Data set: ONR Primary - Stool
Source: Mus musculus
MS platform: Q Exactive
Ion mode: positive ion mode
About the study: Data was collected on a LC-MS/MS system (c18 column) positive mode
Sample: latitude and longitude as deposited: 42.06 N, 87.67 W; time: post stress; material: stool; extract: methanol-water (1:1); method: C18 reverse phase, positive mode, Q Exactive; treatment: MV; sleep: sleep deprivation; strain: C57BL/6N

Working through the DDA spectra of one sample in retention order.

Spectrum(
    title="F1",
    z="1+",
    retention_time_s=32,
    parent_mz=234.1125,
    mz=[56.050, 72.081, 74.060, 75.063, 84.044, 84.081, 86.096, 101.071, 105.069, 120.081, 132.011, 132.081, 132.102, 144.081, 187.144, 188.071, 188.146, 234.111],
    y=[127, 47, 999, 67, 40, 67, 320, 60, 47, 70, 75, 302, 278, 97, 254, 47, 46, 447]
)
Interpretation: Ion formula probably C13H16NO3+. (p = 0.52).
Peak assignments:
- 56.050: C3H6N+
- 72.081: C4H10N+
- 74.060: C3H8NO+
- 84.044: C4H6NO+
- 84.081: C5H10N+
- 86.096: C5H12N+
- 105.069: C8H9+
- 120.081: C8H10N+
- 132.081: C9H10N+
- 144.081: C10H10N+ (loss of C3H6O3)
- 188.071: C11H10NO2+ (loss of C2H6O)
- 234.111: C13H16NO3+ (precursor)

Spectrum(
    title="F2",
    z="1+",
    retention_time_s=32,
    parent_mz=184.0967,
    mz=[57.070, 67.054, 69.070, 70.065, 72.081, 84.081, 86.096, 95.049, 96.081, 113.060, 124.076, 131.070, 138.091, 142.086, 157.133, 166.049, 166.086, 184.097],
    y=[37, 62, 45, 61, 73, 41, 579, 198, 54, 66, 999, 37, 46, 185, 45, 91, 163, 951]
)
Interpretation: Composition C9H14NO3+; not identified further. (p = 1.00).
Peak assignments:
- 67.054: C5H7+
- 69.070: C5H9+
- 70.065: C4H8N+
- 72.081: C4H10N+
- 84.081: C5H10N+
- 86.096: C5H12N+ (loss of C4H2O3)
- 95.049: C6H7O+ (loss of C3H7NO2)
- 96.081: C6H10N+ (loss of C3H4O3)
- 113.060: C6H9O2+ (loss of C3H5NO)
- 124.076: C7H10NO+ (loss of C2H4O2)
- 138.091: C8H12NO+ (loss of CH2O2)
- 142.086: C7H12NO2+ (loss of C2H2O)
- 166.086: C9H12NO2+ (loss of H2O)
- 184.097: C9H14NO3+ (precursor)

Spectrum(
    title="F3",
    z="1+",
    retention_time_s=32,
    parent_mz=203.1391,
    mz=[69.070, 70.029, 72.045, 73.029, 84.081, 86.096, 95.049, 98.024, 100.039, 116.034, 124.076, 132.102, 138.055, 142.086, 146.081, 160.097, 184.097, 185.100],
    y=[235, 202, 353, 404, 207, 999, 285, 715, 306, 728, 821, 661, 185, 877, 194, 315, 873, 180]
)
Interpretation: C9H19N2O3+; most likely C9H18N2O3 as [M+H]+. No structure assigned. (p = 0.83).
Peak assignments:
- 69.070: C5H9+
- 70.029: C3H4NO+
- 72.045: C3H6NO+
- 73.029: C3H5O2+
- 84.081: C5H10N+
- 86.096: C5H12N+
- 95.049: C6H7O+
- 98.024: C4H4NO2+
- 100.039: C4H6NO2+
- 116.034: C4H6NO3+ (loss of C5H13N)
- 124.076: C7H10NO+ (loss of C2H9NO2)
- 132.102: C6H14NO2+ (loss of C3H5NO)
- 142.086: C7H12NO2+ (loss of C2H7NO)
- 146.081: C6H12NO3+ (loss of C3H7N)
- 160.097: C7H14NO3+ (loss of C2H5N)

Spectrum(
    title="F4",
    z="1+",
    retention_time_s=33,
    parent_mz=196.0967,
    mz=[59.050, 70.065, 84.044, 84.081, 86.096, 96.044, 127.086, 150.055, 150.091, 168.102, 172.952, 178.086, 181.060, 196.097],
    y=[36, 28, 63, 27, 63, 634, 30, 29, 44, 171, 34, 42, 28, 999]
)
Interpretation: Composition C10H14NO3+; not identified further. (p = 1.00).
Peak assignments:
- 59.050: C3H7O+
- 70.065: C4H8N+
- 84.044: C4H6NO+
- 84.081: C5H10N+
- 96.044: C5H6NO+
- 150.055: C8H8NO2+ (loss of C2H6O)
- 150.091: C9H12NO+ (loss of CH2O2)
- 168.102: C9H14NO2+ (loss of CO)
- 178.086: C10H12NO2+ (loss of H2O)
- 196.097: C10H14NO3+ (precursor)

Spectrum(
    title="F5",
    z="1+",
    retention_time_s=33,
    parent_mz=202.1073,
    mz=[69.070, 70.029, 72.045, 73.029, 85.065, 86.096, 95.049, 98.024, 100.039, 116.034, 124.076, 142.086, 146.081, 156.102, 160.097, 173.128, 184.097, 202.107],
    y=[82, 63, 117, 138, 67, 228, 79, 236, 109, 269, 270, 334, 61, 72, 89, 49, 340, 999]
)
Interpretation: Composition C9H16NO4+; not identified further. (p = 1.00).
Peak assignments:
- 69.070: C5H9+
- 70.029: C3H4NO+
- 72.045: C3H6NO+
- 73.029: C3H5O2+
- 85.065: C5H9O+
- 86.096: C5H12N+
- 95.049: C6H7O+
- 98.024: C4H4NO2+
- 100.039: C4H6NO2+
- 116.034: C4H6NO3+ (loss of C5H10O)
- 124.076: C7H10NO+ (loss of C2H6O3)
- 142.086: C7H12NO2+ (loss of C2H4O2)
- 146.081: C6H12NO3+ (loss of C3H4O)
- 156.102: C8H14NO2+ (loss of CH2O2)
- 160.097: C7H14NO3+ (loss of C2H2O)
- 184.097: C9H14NO3+ (loss of H2O)
- 202.107: C9H16NO4+ (precursor)

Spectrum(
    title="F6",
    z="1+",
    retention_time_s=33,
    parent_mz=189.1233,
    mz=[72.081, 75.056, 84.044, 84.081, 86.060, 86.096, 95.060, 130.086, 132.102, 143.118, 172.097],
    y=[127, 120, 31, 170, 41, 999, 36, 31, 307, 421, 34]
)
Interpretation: C8H17N2O3+; most likely C8H16N2O3 as [M+H]+. No structure assigned. Class: Carboxylic acids and derivatives. (p = 0.94).
Chance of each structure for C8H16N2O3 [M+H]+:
- Gly-Ile, CCC(C)C(NC(=O)CN)C(=O)O (15%)
- Gly-Leu, CC(C)CC(NC(=O)CN)C(=O)O (12%)
- other (73%)
Peak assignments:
- 72.081: C4H10N+
- 75.056: C2H7N2O+
- 84.081: C5H10N+
- 86.060: C4H8NO+
- 86.096: C5H12N+
- 132.102: C6H14NO2+ (loss of C2H3NO)
- 143.118: C7H15N2O+ (loss of CH2O2)

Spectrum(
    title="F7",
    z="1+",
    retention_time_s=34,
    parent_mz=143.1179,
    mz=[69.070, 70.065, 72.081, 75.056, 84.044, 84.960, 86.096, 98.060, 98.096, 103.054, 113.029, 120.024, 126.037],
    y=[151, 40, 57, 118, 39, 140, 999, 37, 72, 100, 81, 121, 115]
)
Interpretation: C7H15N2O+; most likely C7H14N2O as [M+H]+. No structure assigned. Class: Carboxylic acids and derivatives. (p = 0.90).
Peak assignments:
- 69.070: C5H9+ (loss of C2H6N2O)
- 72.081: C4H10N+ (loss of C3H5NO)
- 75.056: C2H7N2O+ (loss of C5H8)
- 86.096: C5H12N+ (loss of C2H3NO)
- 98.096: C6H12N+ (loss of CH3NO)

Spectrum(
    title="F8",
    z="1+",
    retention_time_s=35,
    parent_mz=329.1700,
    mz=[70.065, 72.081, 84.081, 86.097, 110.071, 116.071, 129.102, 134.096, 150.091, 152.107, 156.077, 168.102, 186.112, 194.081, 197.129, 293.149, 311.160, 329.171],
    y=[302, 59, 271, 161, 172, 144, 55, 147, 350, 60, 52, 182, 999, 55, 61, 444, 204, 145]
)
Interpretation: C15H25N2O6+; most likely C15H24N2O6 as [M+H]+. No structure assigned. Class: Carboxylic acids and derivatives. (p = 0.94).
Peak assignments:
- 70.065: C4H8N+
- 72.081: C4H10N+
- 84.081: C5H10N+
- 86.097: C5H12N+
- 116.071: C5H10NO2+
- 129.102: C6H13N2O+
- 134.096: C9H12N+
- 150.091: C9H12NO+
- 152.107: C9H14NO+
- 168.102: C9H14NO2+
- 186.112: C9H16NO3+
- 194.081: C10H12NO3+
- 197.129: C10H17N2O2+
- 293.149: C15H21N2O4+ (loss of 2 H2O)
- 311.160: C15H23N2O5+ (loss of H2O)
- 329.171: C15H25N2O6+ (precursor)

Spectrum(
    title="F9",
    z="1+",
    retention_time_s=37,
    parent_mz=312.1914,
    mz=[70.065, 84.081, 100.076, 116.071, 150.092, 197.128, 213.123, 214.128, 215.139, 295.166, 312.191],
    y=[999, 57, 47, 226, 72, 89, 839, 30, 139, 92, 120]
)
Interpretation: C15H26N3O4+; most likely C15H25N3O4 as [M+H]+. No structure assigned. (p = 0.99).
Chance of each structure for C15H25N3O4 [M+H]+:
- NCCCCC(=O)N1CCCC1C(=O)N1CCCC1C(=O)O (in silico) (16%)
- Val-pro-pro, CC(C)C(N)C(=O)N1CCCC1C(=O)N1CCCC1C(=O)O (8%)
- other (76%)
Peak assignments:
- 70.065: C4H8N+
- 84.081: C5H10N+
- 100.076: C5H10NO+
- 116.071: C5H10NO2+
- 150.092: C9H12NO+
- 197.128: C10H17N2O2+
- 213.123: C10H17N2O3+ (loss of C5H9NO)
- 215.139: C10H19N2O3+ (loss of C5H7NO)
- 295.166: C15H23N2O4+ (loss of NH3)
- 312.191: C15H26N3O4+ (precursor)

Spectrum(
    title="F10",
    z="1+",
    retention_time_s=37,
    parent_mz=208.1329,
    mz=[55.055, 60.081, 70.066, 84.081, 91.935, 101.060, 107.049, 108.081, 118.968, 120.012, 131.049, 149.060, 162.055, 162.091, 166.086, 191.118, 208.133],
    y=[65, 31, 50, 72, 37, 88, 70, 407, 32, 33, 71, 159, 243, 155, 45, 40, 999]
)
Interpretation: Composition C12H18NO2+; not identified further. (p = 1.00).
Peak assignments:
- 55.055: C4H7+
- 60.081: C3H10N+
- 70.066: C4H8N+
- 84.081: C5H10N+
- 101.060: C5H9O2+
- 107.049: C7H7O+
- 108.081: C7H10N+
- 131.049: C9H7O+ (loss of C3H11NO)
- 149.060: C9H9O2+ (loss of C3H9N)
- 162.091: C10H12NO+ (loss of C2H6O)
- 166.086: C9H12NO2+ (loss of C3H6)
- 208.133: C12H18NO2+ (precursor)

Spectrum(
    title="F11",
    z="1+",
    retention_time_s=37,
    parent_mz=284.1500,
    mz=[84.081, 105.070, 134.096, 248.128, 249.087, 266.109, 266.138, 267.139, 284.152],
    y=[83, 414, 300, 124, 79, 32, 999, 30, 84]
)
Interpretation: C14H22NO5+; most likely C14H21NO5 as [M+H]+. No structure assigned. (p = 0.97).
Peak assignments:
- 84.081: C5H10N+
- 105.070: C8H9+
- 134.096: C9H12N+
- 248.128: C14H18NO3+ (loss of 2 H2O)
- 266.138: C14H20NO4+ (loss of H2O)
- 284.152: C14H22NO5+ (precursor)

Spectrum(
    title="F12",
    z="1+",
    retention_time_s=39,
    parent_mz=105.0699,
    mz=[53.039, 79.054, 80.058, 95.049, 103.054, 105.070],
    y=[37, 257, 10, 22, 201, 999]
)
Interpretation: Composition C8H9+; not identified further. (p = 1.00).
Peak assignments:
- 53.039: C4H5+ (loss of C4H4)
- 79.054: C6H7+ (loss of C2H2)
- 105.070: C8H9+ (precursor)

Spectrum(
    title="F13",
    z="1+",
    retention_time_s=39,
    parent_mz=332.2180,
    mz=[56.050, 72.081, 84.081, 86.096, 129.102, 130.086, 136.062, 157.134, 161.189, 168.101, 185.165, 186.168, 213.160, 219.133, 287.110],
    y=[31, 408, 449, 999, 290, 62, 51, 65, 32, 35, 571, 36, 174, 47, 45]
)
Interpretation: C15H30N3O5+; most likely C15H29N3O5 as [M+H]+. No structure assigned. (p = 0.95).
Chance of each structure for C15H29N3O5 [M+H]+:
- Leu-Val-Thr, CC(C)CC(N)C(=O)NC(C(=O)NC(C(=O)O)C(C)O)C(C)C (9%)
- Ile-Val-Thr, CCC(C)C(N)C(=O)NC(C(=O)NC(C(=O)O)C(C)O)C(C)C (3%)
- other (88%)
Peak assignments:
- 72.081: C4H10N+
- 84.081: C5H10N+
- 86.096: C5H12N+
- 129.102: C6H13N2O+
- 130.086: C6H12NO2+
- 157.134: C8H17N2O+
- 185.165: C10H21N2O+
- 213.160: C11H21N2O2+
- 219.133: C9H19N2O4+

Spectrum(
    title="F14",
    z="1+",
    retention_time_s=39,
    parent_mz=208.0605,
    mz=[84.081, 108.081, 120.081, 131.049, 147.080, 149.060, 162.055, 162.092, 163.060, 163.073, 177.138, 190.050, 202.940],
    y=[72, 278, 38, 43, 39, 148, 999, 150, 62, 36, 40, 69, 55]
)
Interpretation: C10H10NO4+; most likely C10H9NO4 as [M+H]+. No structure assigned. (p = 0.90).
Peak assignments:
- 108.081: C7H10N+ (loss of C3O4)
- 131.049: C9H7O+ (loss of CH3NO3)
- 149.060: C9H9O2+ (loss of CHNO2)
- 162.055: C9H8NO2+ (loss of CH2O2)
- 190.050: C10H8NO3+ (loss of H2O)

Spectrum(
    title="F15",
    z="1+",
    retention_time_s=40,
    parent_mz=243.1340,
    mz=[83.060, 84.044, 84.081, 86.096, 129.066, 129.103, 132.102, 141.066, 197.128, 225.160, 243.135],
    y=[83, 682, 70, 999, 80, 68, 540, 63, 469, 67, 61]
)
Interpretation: Level 3: related to the [M+H]+ ion of Pyroglutamylvaline, CC(C)C(NC(=O)C1CCC(=O)N1)C(=O)O, with +CH2 (+14.0157 Da). Likely C11H18N2O4, observed as [M+H]+. Suggests one more CH2 (methylated form or homolog). The link is tentative.
Peak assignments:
- 84.044: C4H6NO+
- 84.081: C5H10N+
- 86.096: C5H12N+
- 129.066: C5H9N2O2+
- 132.102: C6H14NO2+
- 197.128: C10H17N2O2+ (loss of CH2O2)
- 243.135: C11H19N2O4+ (precursor)

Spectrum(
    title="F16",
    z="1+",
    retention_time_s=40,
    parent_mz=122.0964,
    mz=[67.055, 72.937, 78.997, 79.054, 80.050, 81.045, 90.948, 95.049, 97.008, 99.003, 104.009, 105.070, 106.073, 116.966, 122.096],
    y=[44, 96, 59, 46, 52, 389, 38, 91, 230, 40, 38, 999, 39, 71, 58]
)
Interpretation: Composition C8H12N+; not identified further. Class: Benzene and substituted derivatives. (p = 1.00).
Peak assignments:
- 67.055: C5H7+ (loss of C3H5N)
- 79.054: C6H7+ (loss of C2H5N)
- 80.050: C5H6N+ (loss of C3H6)
- 105.070: C8H9+ (loss of NH3)
- 122.096: C8H12N+ (precursor)

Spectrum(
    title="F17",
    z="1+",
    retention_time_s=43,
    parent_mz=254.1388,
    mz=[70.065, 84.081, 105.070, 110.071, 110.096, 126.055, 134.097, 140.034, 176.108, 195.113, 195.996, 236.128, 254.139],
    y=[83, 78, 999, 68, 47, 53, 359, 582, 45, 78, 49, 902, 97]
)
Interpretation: C13H20NO4+; most likely C13H19NO4 as [M+H]+. No structure assigned. (p = 0.92).
Peak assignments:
- 70.065: C4H8N+
- 84.081: C5H10N+
- 105.070: C8H9+
- 110.096: C7H12N+
- 126.055: C6H8NO2+
- 134.097: C9H12N+
- 140.034: C6H6NO3+
- 176.108: C11H14NO+ (loss of C2H6O3)
- 236.128: C13H18NO3+ (loss of H2O)
- 254.139: C13H20NO4+ (precursor)

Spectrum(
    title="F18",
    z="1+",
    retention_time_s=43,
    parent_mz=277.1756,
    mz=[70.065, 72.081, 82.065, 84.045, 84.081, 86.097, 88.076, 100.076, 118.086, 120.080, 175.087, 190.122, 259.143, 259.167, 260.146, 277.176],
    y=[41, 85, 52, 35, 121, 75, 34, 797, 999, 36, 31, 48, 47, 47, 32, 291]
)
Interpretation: C12H25N2O5+; most likely C12H24N2O5 as [M+H]+. No structure assigned. Class: Carboxylic acids and derivatives. (p = 0.98).
Peak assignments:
- 70.065: C4H8N+
- 72.081: C4H10N+
- 82.065: C5H8N+
- 84.081: C5H10N+
- 86.097: C5H12N+
- 100.076: C5H10NO+
- 118.086: C5H12NO2+
- 277.176: C12H25N2O5+ (precursor)

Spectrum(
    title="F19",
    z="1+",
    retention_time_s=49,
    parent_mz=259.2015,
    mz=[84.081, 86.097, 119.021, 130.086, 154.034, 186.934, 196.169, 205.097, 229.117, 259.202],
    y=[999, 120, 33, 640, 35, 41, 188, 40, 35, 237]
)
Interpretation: C13H27N2O3+; most likely C13H26N2O3 as [M+H]+. No structure assigned. Class: Carboxylic acids and derivatives. (p = 0.98).
Peak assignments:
- 84.081: C5H10N+
- 86.097: C5H12N+
- 130.086: C6H12NO2+
- 196.169: C12H22NO+ (loss of CH5NO2)
- 259.202: C13H27N2O3+ (precursor)

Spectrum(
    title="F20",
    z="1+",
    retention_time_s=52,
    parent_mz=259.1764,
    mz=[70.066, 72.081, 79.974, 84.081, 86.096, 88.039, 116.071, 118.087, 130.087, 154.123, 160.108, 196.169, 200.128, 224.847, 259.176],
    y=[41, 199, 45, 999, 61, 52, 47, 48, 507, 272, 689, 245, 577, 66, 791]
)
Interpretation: C11H23N4O3+; most likely C11H22N4O3 as [M+H]+. No structure assigned. Class: Carboxylic acids and derivatives. (p = 0.97).
Chance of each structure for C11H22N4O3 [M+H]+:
- CC(C)C(NC(=O)CCCCNC(=N)N)C(=O)O (in silico) (19%)
- other (81%)
Peak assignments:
- 70.066: C4H8N+
- 72.081: C4H10N+
- 84.081: C5H10N+
- 86.096: C5H12N+
- 88.039: C3H6NO2+
- 116.071: C5H10NO2+
- 118.087: C5H12NO2+
- 130.087: C6H12NO2+
- 154.123: C9H16NO+
- 160.108: C6H14N3O2+ (loss of C5H9NO)
- 200.128: C10H18NO3+ (loss of CH5N3)
- 259.176: C11H23N4O3+ (precursor)

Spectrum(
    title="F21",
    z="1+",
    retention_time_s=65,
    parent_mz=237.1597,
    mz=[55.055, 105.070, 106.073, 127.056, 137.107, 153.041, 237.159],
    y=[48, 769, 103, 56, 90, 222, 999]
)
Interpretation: Composition C13H21N2O2+; not identified further. (p = 0.95).
Peak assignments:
- 55.055: C4H7+
- 105.070: C8H9+
- 137.107: C8H13N2+
- 237.159: C13H21N2O2+ (precursor)

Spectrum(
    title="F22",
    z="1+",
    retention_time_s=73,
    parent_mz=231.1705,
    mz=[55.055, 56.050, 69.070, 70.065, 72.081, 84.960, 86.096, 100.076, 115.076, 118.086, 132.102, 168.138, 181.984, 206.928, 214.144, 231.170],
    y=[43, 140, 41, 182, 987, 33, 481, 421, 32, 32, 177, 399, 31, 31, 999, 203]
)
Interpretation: C11H23N2O3+; most likely C11H22N2O3 as [M+H]+. No structure assigned. Class: Carboxylic acids and derivatives. (p = 0.97).
Chance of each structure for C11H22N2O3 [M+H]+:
- Valylleucine, CC(C)CC(NC(=O)C(N)C(C)C)C(=O)O (15%)
- ValylIsoleucine, CCC(C)C(NC(=O)C(N)C(C)C)C(=O)O (9%)
- other (76%)
Peak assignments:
- 55.055: C4H7+
- 56.050: C3H6N+
- 69.070: C5H9+
- 70.065: C4H8N+
- 72.081: C4H10N+
- 86.096: C5H12N+
- 100.076: C5H10NO+
- 132.102: C6H14NO2+ (loss of C5H9NO)
- 168.138: C10H18NO+ (loss of CH5NO2)
- 214.144: C11H20NO3+ (loss of NH3)
- 231.170: C11H23N2O3+ (precursor)

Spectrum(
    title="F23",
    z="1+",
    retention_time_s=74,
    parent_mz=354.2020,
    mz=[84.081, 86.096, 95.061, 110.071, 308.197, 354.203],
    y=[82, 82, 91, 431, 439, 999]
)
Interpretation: C17H28N3O5+; most likely C17H27N3O5 as [M+H]+. No structure assigned. (p = 0.82).
Chance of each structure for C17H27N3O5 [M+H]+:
- O=C(O)CCCCCCCCCC(=O)NC(Cc1cnc[nH]1)C(=O)O (in silico) (18%)
- other (82%)
Peak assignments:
- 84.081: C5H10N+
- 86.096: C5H12N+
- 95.061: C5H7N2+
- 110.071: C5H8N3+
- 308.197: C16H26N3O3+ (loss of CH2O2)
- 354.203: C17H28N3O5+ (precursor)

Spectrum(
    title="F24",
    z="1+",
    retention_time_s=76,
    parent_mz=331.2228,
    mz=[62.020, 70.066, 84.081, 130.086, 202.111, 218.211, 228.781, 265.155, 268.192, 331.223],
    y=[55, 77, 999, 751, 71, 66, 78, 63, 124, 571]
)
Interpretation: C16H31N2O5+; most likely C16H30N2O5 as [M+H]+. No structure assigned. Class: Carboxylic acids and derivatives. (p = 0.96).
Chance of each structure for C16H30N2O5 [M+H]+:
- NC(CCCCNC(=O)CCCCCCCCC(=O)O)C(=O)O (in silico) (12%)
- NCCCCC(NC(=O)CCCCCCCCC(=O)O)C(=O)O (in silico) (7%)
- other (81%)
Peak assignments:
- 70.066: C4H8N+
- 84.081: C5H10N+
- 130.086: C6H12NO2+
- 218.211: C12H28NO2+
- 265.155: C14H21N2O3+ (loss of C2H10O2)
- 268.192: C15H26NO3+ (loss of CH5NO2)
- 331.223: C16H31N2O5+ (precursor)

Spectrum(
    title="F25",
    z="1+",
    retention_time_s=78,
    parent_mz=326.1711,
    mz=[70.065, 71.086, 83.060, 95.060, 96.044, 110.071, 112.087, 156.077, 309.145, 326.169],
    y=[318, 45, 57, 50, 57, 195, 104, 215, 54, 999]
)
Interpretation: C15H24N3O5+; most likely C15H23N3O5 as [M+H]+. No structure assigned. Class: Carboxylic acids and derivatives. (p = 0.87).
Chance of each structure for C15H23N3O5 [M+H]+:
- O=C(O)CCCCCCCC(=O)NC(Cc1cnc[nH]1)C(=O)O (in silico) (18%)
- other (82%)
Peak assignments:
- 70.065: C4H8N+
- 71.086: C5H11+
- 83.060: C4H7N2+
- 95.060: C5H7N2+
- 96.044: C5H6NO+
- 110.071: C5H8N3+
- 112.087: C5H10N3+
- 156.077: C6H10N3O2+
- 309.145: C15H21N2O5+ (loss of NH3)
- 326.169: C15H24N3O5+ (precursor)

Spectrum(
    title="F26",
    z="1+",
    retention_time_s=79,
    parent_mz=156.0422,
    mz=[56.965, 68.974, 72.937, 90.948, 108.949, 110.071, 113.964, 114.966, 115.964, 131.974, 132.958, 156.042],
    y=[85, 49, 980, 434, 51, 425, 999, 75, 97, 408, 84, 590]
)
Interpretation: Not annotated.

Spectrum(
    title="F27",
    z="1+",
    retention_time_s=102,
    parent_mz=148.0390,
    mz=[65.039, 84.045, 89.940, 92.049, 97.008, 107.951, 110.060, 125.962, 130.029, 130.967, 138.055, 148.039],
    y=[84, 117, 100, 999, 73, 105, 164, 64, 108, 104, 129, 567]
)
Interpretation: Composition C8H6NO2+; not identified further. (p = 0.99).
Chance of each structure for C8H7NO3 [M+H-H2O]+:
- Formylanthranilic acid, O=CNc1ccccc1C(=O)O (24%)
- Isatinic acid, Nc1ccccc1C(=O)C(=O)O (3%)
- other (73%)
Peak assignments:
- 65.039: C5H5+ (loss of C3HNO2)
- 92.049: C6H6N+ (loss of C2O2)
- 148.039: C8H6NO2+ (precursor)

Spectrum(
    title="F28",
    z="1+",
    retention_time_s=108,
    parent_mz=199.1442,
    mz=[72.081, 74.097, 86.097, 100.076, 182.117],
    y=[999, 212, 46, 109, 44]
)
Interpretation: Composition C10H19N2O2+; not identified further. (p = 1.00).
Peak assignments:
- 72.081: C4H10N+
- 74.097: C4H12N+
- 86.097: C5H12N+
- 100.076: C5H10NO+ (loss of C5H9NO)
- 182.117: C10H16NO2+ (loss of NH3)

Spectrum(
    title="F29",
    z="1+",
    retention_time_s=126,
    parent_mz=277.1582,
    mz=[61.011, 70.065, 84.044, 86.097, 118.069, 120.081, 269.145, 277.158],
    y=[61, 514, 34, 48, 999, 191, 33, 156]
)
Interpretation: C12H25N2O3S+; most likely C12H24N2O3S as [M+H]+. No structure assigned. Class: Carboxylic acids and derivatives. (p = 0.99).
Peak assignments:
- 61.011: C2H5S+
- 70.065: C4H8N+
- 86.097: C5H12N+
- 118.069: C5H12NS+
- 120.081: C8H10N+
- 277.158: C12H25N2O3S+ (precursor)
